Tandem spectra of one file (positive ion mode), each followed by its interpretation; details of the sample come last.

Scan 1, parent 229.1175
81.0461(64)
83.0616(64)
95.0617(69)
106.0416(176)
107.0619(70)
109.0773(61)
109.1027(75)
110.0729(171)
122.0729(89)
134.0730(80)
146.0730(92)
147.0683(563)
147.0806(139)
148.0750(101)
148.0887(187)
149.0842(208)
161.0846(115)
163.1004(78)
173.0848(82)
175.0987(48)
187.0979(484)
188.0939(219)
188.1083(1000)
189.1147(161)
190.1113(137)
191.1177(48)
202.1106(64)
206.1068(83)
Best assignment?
Unassigned. Observed at 396 s.

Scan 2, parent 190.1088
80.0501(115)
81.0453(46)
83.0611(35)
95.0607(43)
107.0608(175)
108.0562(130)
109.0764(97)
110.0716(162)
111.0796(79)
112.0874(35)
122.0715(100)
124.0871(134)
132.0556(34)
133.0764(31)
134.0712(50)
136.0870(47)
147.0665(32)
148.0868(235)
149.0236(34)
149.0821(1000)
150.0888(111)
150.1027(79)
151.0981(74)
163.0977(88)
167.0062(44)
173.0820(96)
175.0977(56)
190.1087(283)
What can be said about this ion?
Ion formula C9H12N5+; adduct and structure open. Observed at 397 s.
Peaks:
  80.0501 = C5H6N+ (C4H6N4 lost)
  81.0453 = C4H5N2+ (C5H7N3 lost)
  95.0607 = C5H7N2+ (C4H5N3 lost)
  107.0608 = C6H7N2+ (C3H5N3 lost)
  108.0562 = C5H6N3+ (C4H6N2 lost)
  109.0764 = C6H9N2+ (C3H3N3 lost)
  110.0716 = C5H8N3+ (C4H4N2 lost)
  122.0715 = C6H8N3+ (C3H4N2 lost)
  124.0871 = C6H10N3+ (C3H2N2 lost)
  134.0712 = C7H8N3+ (C2H4N2 lost)
  136.0870 = C7H10N3+ (C2H2N2 lost)
  148.0868 = C8H10N3+ (CH2N2 lost)
  149.0821 = C7H9N4+ (C2H3N lost)
  150.1027 = C8H12N3+ (CN2 lost)
  151.0981 = C7H11N4+ (C2HN lost)
  163.0977 = C8H11N4+ (HCN lost)
  173.0820 = C9H9N4+ (NH3 lost)
  190.1087 = C9H12N5+ precursor

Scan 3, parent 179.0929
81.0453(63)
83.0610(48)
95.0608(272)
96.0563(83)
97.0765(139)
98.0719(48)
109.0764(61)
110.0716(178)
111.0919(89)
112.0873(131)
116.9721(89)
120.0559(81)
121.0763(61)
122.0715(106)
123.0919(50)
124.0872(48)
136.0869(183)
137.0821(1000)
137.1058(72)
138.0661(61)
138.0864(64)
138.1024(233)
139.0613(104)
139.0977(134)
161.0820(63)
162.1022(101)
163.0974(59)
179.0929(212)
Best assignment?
Ion formula C8H11N4O+; adduct and structure open. Observed at 398 s.
Peaks:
  81.0453 = C4H5N2+ (C4H6N2O lost)
  83.0610 = C4H7N2+ (C4H4N2O lost)
  95.0608 = C5H7N2+ (C3H4N2O lost)
  96.0563 = C4H6N3+ (C4H5NO lost)
  97.0765 = C5H9N2+ (C3H2N2O lost)
  98.0719 = C4H8N3+ (C4H3NO lost)
  109.0764 = C6H9N2+ (C2H2N2O lost)
  110.0716 = C5H8N3+ (C3H3NO lost)
  111.0919 = C6H11N2+ (C2N2O lost)
  112.0873 = C5H10N3+ (C3HNO lost)
  120.0559 = C6H6N3+ (C2H5NO lost)
  121.0763 = C7H9N2+ (CH2N2O lost)
  122.0715 = C6H8N3+ (C2H3NO lost)
  123.0919 = C7H11N2+ (CN2O lost)
  124.0872 = C6H10N3+ (C2HNO lost)
  136.0869 = C7H10N3+ (HNCO lost)
  137.0821 = C6H9N4+ (C2H2O lost)
  138.0661 = C6H8N3O+ (C2H3N lost)
  139.0613 = C5H7N4O+ (C3H4 lost)
  161.0820 = C8H9N4+ (H2O lost)
  179.0929 = C8H11N4O+ precursor

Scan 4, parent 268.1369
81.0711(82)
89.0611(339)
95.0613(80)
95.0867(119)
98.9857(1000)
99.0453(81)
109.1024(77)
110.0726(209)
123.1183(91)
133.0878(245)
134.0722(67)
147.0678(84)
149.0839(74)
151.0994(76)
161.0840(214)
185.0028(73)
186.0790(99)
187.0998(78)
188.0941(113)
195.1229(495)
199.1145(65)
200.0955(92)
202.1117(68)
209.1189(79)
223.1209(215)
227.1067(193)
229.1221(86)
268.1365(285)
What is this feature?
Not annotated. Observed at 398 s.

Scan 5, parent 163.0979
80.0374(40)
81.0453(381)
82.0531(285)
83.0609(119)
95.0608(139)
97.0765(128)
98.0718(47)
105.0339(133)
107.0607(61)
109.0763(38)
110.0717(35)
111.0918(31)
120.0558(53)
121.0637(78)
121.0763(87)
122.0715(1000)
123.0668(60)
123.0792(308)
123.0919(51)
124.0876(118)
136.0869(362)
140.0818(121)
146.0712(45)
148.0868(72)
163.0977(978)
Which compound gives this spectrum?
Ion formula C8H11N4+; adduct and structure open. Observed at 399 s.
Peaks:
  81.0453 = C4H5N2+ (C4H6N2 lost)
  83.0609 = C4H7N2+ (C4H4N2 lost)
  95.0608 = C5H7N2+ (C3H4N2 lost)
  97.0765 = C5H9N2+ (C3H2N2 lost)
  98.0718 = C4H8N3+ (C4H3N lost)
  107.0607 = C6H7N2+ (C2H4N2 lost)
  120.0558 = C6H6N3+ (C2H5N lost)
  121.0763 = C7H9N2+ (CH2N2 lost)
  122.0715 = C6H8N3+ (C2H3N lost)
  123.0668 = C5H7N4+ (C3H4 lost)
  123.0792 = C6H9N3+•
  123.0919 = C7H11N2+ (CN2 lost)
  124.0876 = C6H10N3+ (C2HN lost)
  136.0869 = C7H10N3+ (HCN lost)
  146.0712 = C8H8N3+ (NH3 lost)
  163.0977 = C8H11N4+ precursor

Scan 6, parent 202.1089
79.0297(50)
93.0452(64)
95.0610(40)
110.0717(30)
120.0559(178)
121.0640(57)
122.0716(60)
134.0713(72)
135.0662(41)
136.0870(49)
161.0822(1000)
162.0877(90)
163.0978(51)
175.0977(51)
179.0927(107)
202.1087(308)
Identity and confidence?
Ion formula C10H12N5+; adduct and structure open. Observed at 401 s.
Peaks:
  79.0297 = C4H3N2+ (C6H9N3 lost)
  93.0452 = C5H5N2+ (C5H7N3 lost)
  120.0559 = C6H6N3+ (C4H6N2 lost)
  122.0716 = C6H8N3+ (C4H4N2 lost)
  134.0713 = C7H8N3+ (C3H4N2 lost)
  135.0662 = C6H7N4+ (C4H5N lost)
  136.0870 = C7H10N3+ (C3H2N2 lost)
  161.0822 = C8H9N4+ (C2H3N lost)
  163.0978 = C8H11N4+ (C2HN lost)
  175.0977 = C9H11N4+ (HCN lost)
  202.1087 = C10H12N5+ precursor

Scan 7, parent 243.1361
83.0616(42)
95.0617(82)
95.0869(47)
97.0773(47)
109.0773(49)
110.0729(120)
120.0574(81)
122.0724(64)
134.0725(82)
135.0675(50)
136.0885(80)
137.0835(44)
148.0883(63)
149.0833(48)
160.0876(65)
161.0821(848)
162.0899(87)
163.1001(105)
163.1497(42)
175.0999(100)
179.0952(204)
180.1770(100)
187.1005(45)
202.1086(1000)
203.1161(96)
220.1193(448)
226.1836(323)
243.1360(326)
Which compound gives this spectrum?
Ion formula C12H15N6+; adduct and structure open. This ion alone may not settle the call. Observed at 401 s.
Peaks:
  135.0675 = C6H7N4+ (C6H8N2 lost)
  160.0876 = C9H10N3+ (C3H5N3 lost)
  161.0821 = C8H9N4+ (C4H6N2 lost)
  202.1086 = C10H12N5+ (C2H3N lost)
  243.1360 = C12H15N6+ precursor

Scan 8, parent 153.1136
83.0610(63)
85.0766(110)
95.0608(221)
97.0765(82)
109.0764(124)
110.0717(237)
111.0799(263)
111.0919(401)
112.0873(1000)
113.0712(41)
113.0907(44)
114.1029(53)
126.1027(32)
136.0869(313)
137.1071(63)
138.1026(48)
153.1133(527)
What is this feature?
Ion formula C7H13N4+; adduct and structure open. Observed at 401 s.
Peaks:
  83.0610 = C4H7N2+ (C3H6N2 lost)
  85.0766 = C4H9N2+ (C3H4N2 lost)
  95.0608 = C5H7N2+ (C2H6N2 lost)
  97.0765 = C5H9N2+ (C2H4N2 lost)
  109.0764 = C6H9N2+ (CH4N2 lost)
  110.0717 = C5H8N3+ (C2H5N lost)
  111.0919 = C6H11N2+ (CH2N2 lost)
  112.0873 = C5H10N3+ (C2H3N lost)
  114.1029 = C5H12N3+ (C2HN lost)
  136.0869 = C7H10N3+ (NH3 lost)
  153.1133 = C7H13N4+ precursor

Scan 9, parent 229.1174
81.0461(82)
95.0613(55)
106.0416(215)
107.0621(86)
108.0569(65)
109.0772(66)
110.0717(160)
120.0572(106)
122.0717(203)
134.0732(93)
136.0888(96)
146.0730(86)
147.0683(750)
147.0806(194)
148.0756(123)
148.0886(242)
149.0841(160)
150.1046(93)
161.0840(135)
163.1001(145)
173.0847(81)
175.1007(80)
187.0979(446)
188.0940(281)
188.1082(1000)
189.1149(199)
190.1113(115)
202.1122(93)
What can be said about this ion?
No confident match or formula. Observed at 403 s.

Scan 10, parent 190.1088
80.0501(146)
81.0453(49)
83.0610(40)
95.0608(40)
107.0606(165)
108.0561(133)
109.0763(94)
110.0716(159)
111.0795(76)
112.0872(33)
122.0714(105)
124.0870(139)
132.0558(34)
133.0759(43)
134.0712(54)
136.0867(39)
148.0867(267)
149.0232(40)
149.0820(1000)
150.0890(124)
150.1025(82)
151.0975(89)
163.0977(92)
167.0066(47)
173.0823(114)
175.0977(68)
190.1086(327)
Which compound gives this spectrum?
Ion formula C9H12N5+; adduct and structure open. Observed at 403 s.
Peaks:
  80.0501 = C5H6N+ (C4H6N4 lost)
  81.0453 = C4H5N2+ (C5H7N3 lost)
  107.0606 = C6H7N2+ (C3H5N3 lost)
  108.0561 = C5H6N3+ (C4H6N2 lost)
  109.0763 = C6H9N2+ (C3H3N3 lost)
  110.0716 = C5H8N3+ (C4H4N2 lost)
  122.0714 = C6H8N3+ (C3H4N2 lost)
  124.0870 = C6H10N3+ (C3H2N2 lost)
  133.0759 = C8H9N2+ (CH3N3 lost)
  134.0712 = C7H8N3+ (C2H4N2 lost)
  148.0867 = C8H10N3+ (CH2N2 lost)
  149.0820 = C7H9N4+ (C2H3N lost)
  150.1025 = C8H12N3+ (CN2 lost)
  151.0975 = C7H11N4+ (C2HN lost)
  163.0977 = C8H11N4+ (HCN lost)
  173.0823 = C9H9N4+ (NH3 lost)
  190.1086 = C9H12N5+ precursor

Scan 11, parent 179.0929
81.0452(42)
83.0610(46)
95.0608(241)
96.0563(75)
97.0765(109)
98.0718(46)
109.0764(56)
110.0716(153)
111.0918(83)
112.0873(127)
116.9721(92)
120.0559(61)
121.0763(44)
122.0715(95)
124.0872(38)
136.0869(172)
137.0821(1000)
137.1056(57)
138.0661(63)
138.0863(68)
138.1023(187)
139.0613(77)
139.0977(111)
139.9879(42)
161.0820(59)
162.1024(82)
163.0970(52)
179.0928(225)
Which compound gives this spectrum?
Ion formula C8H11N4O+; adduct and structure open. Observed at 403 s.
Peaks:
  81.0452 = C4H5N2+ (C4H6N2O lost)
  83.0610 = C4H7N2+ (C4H4N2O lost)
  95.0608 = C5H7N2+ (C3H4N2O lost)
  96.0563 = C4H6N3+ (C4H5NO lost)
  97.0765 = C5H9N2+ (C3H2N2O lost)
  98.0718 = C4H8N3+ (C4H3NO lost)
  109.0764 = C6H9N2+ (C2H2N2O lost)
  110.0716 = C5H8N3+ (C3H3NO lost)
  111.0918 = C6H11N2+ (C2N2O lost)
  112.0873 = C5H10N3+ (C3HNO lost)
  120.0559 = C6H6N3+ (C2H5NO lost)
  121.0763 = C7H9N2+ (CH2N2O lost)
  122.0715 = C6H8N3+ (C2H3NO lost)
  136.0869 = C7H10N3+ (HNCO lost)
  137.0821 = C6H9N4+ (C2H2O lost)
  138.0661 = C6H8N3O+ (C2H3N lost)
  139.0613 = C5H7N4O+ (C3H4 lost)
  161.0820 = C8H9N4+ (H2O lost)
  179.0928 = C8H11N4O+ precursor

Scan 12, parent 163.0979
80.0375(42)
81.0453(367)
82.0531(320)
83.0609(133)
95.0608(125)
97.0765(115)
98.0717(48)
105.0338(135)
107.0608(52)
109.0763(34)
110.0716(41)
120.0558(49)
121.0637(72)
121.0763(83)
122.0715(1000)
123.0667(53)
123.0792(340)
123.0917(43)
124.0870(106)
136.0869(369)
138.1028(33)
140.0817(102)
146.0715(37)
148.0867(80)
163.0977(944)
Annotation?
Ion formula C8H11N4+; adduct and structure open. Observed at 405 s.
Peaks:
  81.0453 = C4H5N2+ (C4H6N2 lost)
  83.0609 = C4H7N2+ (C4H4N2 lost)
  95.0608 = C5H7N2+ (C3H4N2 lost)
  97.0765 = C5H9N2+ (C3H2N2 lost)
  98.0717 = C4H8N3+ (C4H3N lost)
  107.0608 = C6H7N2+ (C2H4N2 lost)
  110.0716 = C5H8N3+ (C3H3N lost)
  120.0558 = C6H6N3+ (C2H5N lost)
  121.0763 = C7H9N2+ (CH2N2 lost)
  122.0715 = C6H8N3+ (C2H3N lost)
  123.0667 = C5H7N4+ (C3H4 lost)
  123.0792 = C6H9N3+•
  123.0917 = C7H11N2+ (CN2 lost)
  124.0870 = C6H10N3+ (C2HN lost)
  136.0869 = C7H10N3+ (HCN lost)
  163.0977 = C8H11N4+ precursor

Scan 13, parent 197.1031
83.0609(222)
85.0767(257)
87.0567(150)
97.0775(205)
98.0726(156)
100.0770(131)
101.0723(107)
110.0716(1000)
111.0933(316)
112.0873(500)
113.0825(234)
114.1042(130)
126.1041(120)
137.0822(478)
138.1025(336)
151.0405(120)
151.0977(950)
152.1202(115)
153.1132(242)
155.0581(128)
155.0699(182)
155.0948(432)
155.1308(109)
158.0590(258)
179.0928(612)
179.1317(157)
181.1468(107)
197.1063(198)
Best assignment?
C8H13N4O2+; most likely C8H12N4O2 as [M+H]+. No structure assigned. Observed at 406 s.
Peaks:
  83.0609 = C4H7N2+ (C4H6N2O2 lost)
  85.0767 = C4H9N2+ (C4H4N2O2 lost)
  110.0716 = C5H8N3+ (C3H5NO2 lost)
  112.0873 = C5H10N3+ (C3H3NO2 lost)
  113.0825 = C4H9N4+ (C4H4O2 lost)
  137.0822 = C6H9N4+ (C2H4O2 lost)
  138.1025 = C7H12N3+ (CHNO2 lost)
  151.0977 = C7H11N4+ (CH2O2 lost)
  153.1132 = C7H13N4+ (CO2 lost)
  155.0699 = C6H9N3O2+•
  179.0928 = C8H11N4O+ (H2O lost)
Ranked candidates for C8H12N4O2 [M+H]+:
  2-acetamido-3-(1H-imidazol-5-yl)propanamide, CC(=O)NC(Cc1cnc[nH]1)C(N)=O 0.09
  N-acetyl-2-amino-3-(1H-imidazol-5-yl)propanamide, CC(=O)NC(=O)C(N)Cc1cnc[nH]1 0.06
  CC(=N)NC(Cc1cnc[nH]1)C(=O)O (in silico) 0.03
  none of these 0.82

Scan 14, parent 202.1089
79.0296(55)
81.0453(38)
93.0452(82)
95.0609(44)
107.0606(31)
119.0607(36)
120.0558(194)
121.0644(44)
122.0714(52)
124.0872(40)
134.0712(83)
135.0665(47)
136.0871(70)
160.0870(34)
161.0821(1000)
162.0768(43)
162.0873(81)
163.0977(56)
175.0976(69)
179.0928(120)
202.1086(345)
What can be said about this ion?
Ion formula C10H12N5+; adduct and structure open. Observed at 407 s.
Peaks:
  79.0296 = C4H3N2+ (C6H9N3 lost)
  93.0452 = C5H5N2+ (C5H7N3 lost)
  95.0609 = C5H7N2+ (C5H5N3 lost)
  120.0558 = C6H6N3+ (C4H6N2 lost)
  122.0714 = C6H8N3+ (C4H4N2 lost)
  134.0712 = C7H8N3+ (C3H4N2 lost)
  135.0665 = C6H7N4+ (C4H5N lost)
  136.0871 = C7H10N3+ (C3H2N2 lost)
  161.0821 = C8H9N4+ (C2H3N lost)
  162.0768 = C7H8N5+ (C3H4 lost)
  163.0977 = C8H11N4+ (C2HN lost)
  175.0976 = C9H11N4+ (HCN lost)
  202.1086 = C10H12N5+ precursor

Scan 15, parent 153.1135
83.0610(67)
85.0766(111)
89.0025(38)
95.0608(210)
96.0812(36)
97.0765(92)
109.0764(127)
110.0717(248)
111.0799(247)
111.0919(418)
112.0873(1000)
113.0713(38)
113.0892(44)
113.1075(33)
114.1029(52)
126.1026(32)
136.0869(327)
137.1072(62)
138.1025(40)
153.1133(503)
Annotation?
Ion formula C7H13N4+; adduct and structure open. Observed at 407 s.
Peaks:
  83.0610 = C4H7N2+ (C3H6N2 lost)
  85.0766 = C4H9N2+ (C3H4N2 lost)
  95.0608 = C5H7N2+ (C2H6N2 lost)
  97.0765 = C5H9N2+ (C2H4N2 lost)
  109.0764 = C6H9N2+ (CH4N2 lost)
  110.0717 = C5H8N3+ (C2H5N lost)
  111.0919 = C6H11N2+ (CH2N2 lost)
  112.0873 = C5H10N3+ (C2H3N lost)
  114.1029 = C5H12N3+ (C2HN lost)
  136.0869 = C7H10N3+ (NH3 lost)
  153.1133 = C7H13N4+ precursor

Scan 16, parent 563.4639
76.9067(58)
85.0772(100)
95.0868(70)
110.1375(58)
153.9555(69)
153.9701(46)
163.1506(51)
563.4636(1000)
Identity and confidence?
Unassigned. Observed at 408 s.

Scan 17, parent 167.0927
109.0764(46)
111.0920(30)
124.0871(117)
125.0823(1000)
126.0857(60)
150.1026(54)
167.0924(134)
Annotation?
C7H11N4O+; most likely C7H10N4O as [M+H]+. No structure assigned. Likely class: Organonitrogen compounds. Observed at 408 s.
Peaks:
  109.0764 = C6H9N2+ (CH2N2O lost)
  124.0871 = C6H10N3+ (HNCO lost)
  125.0823 = C5H9N4+ (C2H2O lost)
  167.0924 = C7H11N4O+ precursor
Ranked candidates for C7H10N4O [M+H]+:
  CC(=O)Nc1nc(C)nc(C)n1 (in silico) 0.06
  CC(=O)Nc1nnc(C)c(C)n1 (in silico) 0.05
  N-[6-(methylamino)pyrimidin-4-yl]acetamide, CNc1cc(NC(C)=O)ncn1 0.04
  none of these 0.85

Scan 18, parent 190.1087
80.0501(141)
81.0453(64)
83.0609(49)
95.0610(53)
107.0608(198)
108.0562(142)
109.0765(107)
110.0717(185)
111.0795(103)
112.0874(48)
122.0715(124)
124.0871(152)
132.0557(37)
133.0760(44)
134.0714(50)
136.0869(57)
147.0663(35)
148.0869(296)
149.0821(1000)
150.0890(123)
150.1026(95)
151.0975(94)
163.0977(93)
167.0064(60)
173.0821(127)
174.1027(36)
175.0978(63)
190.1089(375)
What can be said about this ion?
Ion formula C9H12N5+; adduct and structure open. Observed at 409 s.
Peaks:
  80.0501 = C5H6N+ (C4H6N4 lost)
  81.0453 = C4H5N2+ (C5H7N3 lost)
  83.0609 = C4H7N2+ (C5H5N3 lost)
  95.0610 = C5H7N2+ (C4H5N3 lost)
  107.0608 = C6H7N2+ (C3H5N3 lost)
  108.0562 = C5H6N3+ (C4H6N2 lost)
  109.0765 = C6H9N2+ (C3H3N3 lost)
  110.0717 = C5H8N3+ (C4H4N2 lost)
  112.0874 = C5H10N3+ (C4H2N2 lost)
  122.0715 = C6H8N3+ (C3H4N2 lost)
  124.0871 = C6H10N3+ (C3H2N2 lost)
  133.0760 = C8H9N2+ (CH3N3 lost)
  134.0714 = C7H8N3+ (C2H4N2 lost)
  136.0869 = C7H10N3+ (C2H2N2 lost)
  148.0869 = C8H10N3+ (CH2N2 lost)
  149.0821 = C7H9N4+ (C2H3N lost)
  150.1026 = C8H12N3+ (CN2 lost)
  151.0975 = C7H11N4+ (C2HN lost)
  163.0977 = C8H11N4+ (HCN lost)
  173.0821 = C9H9N4+ (NH3 lost)
  190.1089 = C9H12N5+ precursor

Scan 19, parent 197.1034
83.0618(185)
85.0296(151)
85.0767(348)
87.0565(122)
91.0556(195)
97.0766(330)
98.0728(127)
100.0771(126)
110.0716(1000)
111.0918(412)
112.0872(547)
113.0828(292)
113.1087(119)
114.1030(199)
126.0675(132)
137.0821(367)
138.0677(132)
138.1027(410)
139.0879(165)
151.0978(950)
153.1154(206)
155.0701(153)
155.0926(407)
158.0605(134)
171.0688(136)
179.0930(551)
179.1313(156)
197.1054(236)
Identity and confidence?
C8H13N4O2+; most likely C8H12N4O2 as [M+H]+. No structure assigned. Observed at 412 s.
Peaks:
  85.0767 = C4H9N2+ (C4H4N2O2 lost)
  97.0766 = C5H9N2+ (C3H4N2O2 lost)
  110.0716 = C5H8N3+ (C3H5NO2 lost)
  111.0918 = C6H11N2+ (C2H2N2O2 lost)
  112.0872 = C5H10N3+ (C3H3NO2 lost)
  113.0828 = C4H9N4+ (C4H4O2 lost)
  114.1030 = C5H12N3+ (C3HNO2 lost)
  137.0821 = C6H9N4+ (C2H4O2 lost)
  138.1027 = C7H12N3+ (CHNO2 lost)
  151.0978 = C7H11N4+ (CH2O2 lost)
  155.0926 = C6H11N4O+ (C2H2O lost)
  179.0930 = C8H11N4O+ (H2O lost)
  197.1054 = C8H13N4O2+ precursor
Ranked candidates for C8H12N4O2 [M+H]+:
  2-acetamido-3-(1H-imidazol-5-yl)propanamide, CC(=O)NC(Cc1cnc[nH]1)C(N)=O 0.09
  N-acetyl-2-amino-3-(1H-imidazol-5-yl)propanamide, CC(=O)NC(=O)C(N)Cc1cnc[nH]1 0.06
  CC(=N)NC(Cc1cnc[nH]1)C(=O)O (in silico) 0.03
  none of these 0.82

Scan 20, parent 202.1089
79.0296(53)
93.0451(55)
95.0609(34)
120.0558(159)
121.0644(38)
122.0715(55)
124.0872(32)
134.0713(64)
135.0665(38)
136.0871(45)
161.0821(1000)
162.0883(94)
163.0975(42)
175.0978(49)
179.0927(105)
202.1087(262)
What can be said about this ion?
Ion formula C10H12N5+; adduct and structure open. Observed at 413 s.
Peaks:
  79.0296 = C4H3N2+ (C6H9N3 lost)
  93.0451 = C5H5N2+ (C5H7N3 lost)
  120.0558 = C6H6N3+ (C4H6N2 lost)
  122.0715 = C6H8N3+ (C4H4N2 lost)
  134.0713 = C7H8N3+ (C3H4N2 lost)
  136.0871 = C7H10N3+ (C3H2N2 lost)
  161.0821 = C8H9N4+ (C2H3N lost)
  163.0975 = C8H11N4+ (C2HN lost)
  175.0978 = C9H11N4+ (HCN lost)
  202.1087 = C10H12N5+ precursor

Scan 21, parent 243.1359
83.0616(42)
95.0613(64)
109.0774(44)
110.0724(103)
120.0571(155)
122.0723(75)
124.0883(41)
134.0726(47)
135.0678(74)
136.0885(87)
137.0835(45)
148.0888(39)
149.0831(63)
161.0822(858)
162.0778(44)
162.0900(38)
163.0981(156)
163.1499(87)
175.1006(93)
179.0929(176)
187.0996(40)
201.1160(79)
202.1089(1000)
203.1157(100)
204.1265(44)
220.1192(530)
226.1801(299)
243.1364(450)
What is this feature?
Ion formula C12H15N6+; adduct and structure open. This ion alone may not settle the call. Observed at 413 s.
Peaks:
  95.0613 = C5H7N2+ (C7H8N4 lost)
  122.0723 = C6H8N3+ (C6H7N3 lost)
  149.0831 = C7H9N4+ (C5H6N2 lost)
  161.0822 = C8H9N4+ (C4H6N2 lost)
  162.0778 = C7H8N5+ (C5H7N lost)
  163.0981 = C8H11N4+ (C4H4N2 lost)
  202.1089 = C10H12N5+ (C2H3N lost)
  203.1157 = C10H13N5+•
  243.1364 = C12H15N6+ precursor

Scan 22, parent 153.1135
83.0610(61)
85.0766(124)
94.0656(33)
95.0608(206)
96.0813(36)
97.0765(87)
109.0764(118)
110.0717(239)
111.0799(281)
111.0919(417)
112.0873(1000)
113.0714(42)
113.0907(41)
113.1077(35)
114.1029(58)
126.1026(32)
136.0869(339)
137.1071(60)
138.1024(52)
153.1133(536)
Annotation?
Ion formula C7H13N4+; adduct and structure open. Observed at 413 s.
Peaks:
  83.0610 = C4H7N2+ (C3H6N2 lost)
  85.0766 = C4H9N2+ (C3H4N2 lost)
  95.0608 = C5H7N2+ (C2H6N2 lost)
  97.0765 = C5H9N2+ (C2H4N2 lost)
  109.0764 = C6H9N2+ (CH4N2 lost)
  110.0717 = C5H8N3+ (C2H5N lost)
  111.0919 = C6H11N2+ (CH2N2 lost)
  112.0873 = C5H10N3+ (C2H3N lost)
  114.1029 = C5H12N3+ (C2HN lost)
  136.0869 = C7H10N3+ (NH3 lost)
  153.1133 = C7H13N4+ precursor

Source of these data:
Listed for the study as a whole: Homo sapiens, environmental samples
Instrument: Orbitrap (Q-Exactive)
Preparation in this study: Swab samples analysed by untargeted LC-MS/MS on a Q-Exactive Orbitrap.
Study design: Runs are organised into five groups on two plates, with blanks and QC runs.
Sample: material: swab
